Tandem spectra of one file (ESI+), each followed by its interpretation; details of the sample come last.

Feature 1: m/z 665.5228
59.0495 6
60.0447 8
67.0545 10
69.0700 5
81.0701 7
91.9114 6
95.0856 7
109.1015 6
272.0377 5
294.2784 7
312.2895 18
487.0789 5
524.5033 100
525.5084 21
Likely formula C35H73N2O7P ([M+H]+, ion C35H74N2O7P+). Retention time: 8.6 min.

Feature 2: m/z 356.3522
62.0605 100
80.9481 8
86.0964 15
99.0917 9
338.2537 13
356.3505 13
Lipid: NAE 20:0 (C22H45NO2, [M+H]+). Branching and the place of the chain on the backbone are not determined. Retention time: 8.7 min.

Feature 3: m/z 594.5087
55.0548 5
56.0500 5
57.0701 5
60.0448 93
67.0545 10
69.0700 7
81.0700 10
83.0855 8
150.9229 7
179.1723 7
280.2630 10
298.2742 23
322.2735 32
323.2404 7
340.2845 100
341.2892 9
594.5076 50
Precursor ion composition C36H68NO5+; no structure assigned. Retention time: 8.0 min.

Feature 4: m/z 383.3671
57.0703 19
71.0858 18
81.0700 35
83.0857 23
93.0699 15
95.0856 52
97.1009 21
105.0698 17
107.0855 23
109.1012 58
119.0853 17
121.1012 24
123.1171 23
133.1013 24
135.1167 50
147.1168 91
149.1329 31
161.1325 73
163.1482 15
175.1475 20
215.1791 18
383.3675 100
The ion is C28H47+. Retention time: 8.7 min.
Chance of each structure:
Campesterol, CC(C)C(C)CCC(C)C1CCC2C3CC=C4CC(O)CCC4(C)C3CCC12C as [M+H-H2O]+ (0.26)
6alpha-hydroxycampestanol, CC(C)C(C)CCC(C)C1CCC2C3CC(O)C4CC(O)CCC4(C)C3CCC12C as [M+H-2H2O]+ (0.04)
not listed (0.70)

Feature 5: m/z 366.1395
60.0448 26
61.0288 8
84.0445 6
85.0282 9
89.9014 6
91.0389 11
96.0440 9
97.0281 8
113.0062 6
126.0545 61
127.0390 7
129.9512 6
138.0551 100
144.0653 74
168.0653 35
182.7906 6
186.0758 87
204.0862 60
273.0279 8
The ion is C14H24NO10+. Retention time: 8.3 min.

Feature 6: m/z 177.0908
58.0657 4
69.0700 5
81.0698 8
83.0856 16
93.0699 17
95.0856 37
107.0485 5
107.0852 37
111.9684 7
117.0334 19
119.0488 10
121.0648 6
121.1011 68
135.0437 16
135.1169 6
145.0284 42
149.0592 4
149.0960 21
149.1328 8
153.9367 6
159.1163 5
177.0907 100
The ion is C11H13O2+. Retention time: 8.0 min.

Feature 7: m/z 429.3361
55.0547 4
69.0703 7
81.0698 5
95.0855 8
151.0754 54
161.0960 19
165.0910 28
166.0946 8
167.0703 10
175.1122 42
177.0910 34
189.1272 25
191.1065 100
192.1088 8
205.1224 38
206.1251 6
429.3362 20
The ion is C28H45O3+. Class: Prenol lipids. Retention time: 8.2 min.

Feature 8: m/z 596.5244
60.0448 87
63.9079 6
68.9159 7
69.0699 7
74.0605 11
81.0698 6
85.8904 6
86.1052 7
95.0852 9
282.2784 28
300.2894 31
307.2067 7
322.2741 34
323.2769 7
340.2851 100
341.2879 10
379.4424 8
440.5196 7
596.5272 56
The ion is C36H70NO5+. Retention time: 8.4 min.

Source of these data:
Sample origin: Homo sapiens
Instrument: Q Exactive
Preparation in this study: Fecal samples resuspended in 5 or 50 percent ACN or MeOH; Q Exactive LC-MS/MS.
Run details: extract: 5% acetonitrile; material: feces
Dataset: Fecal characterization test dataset
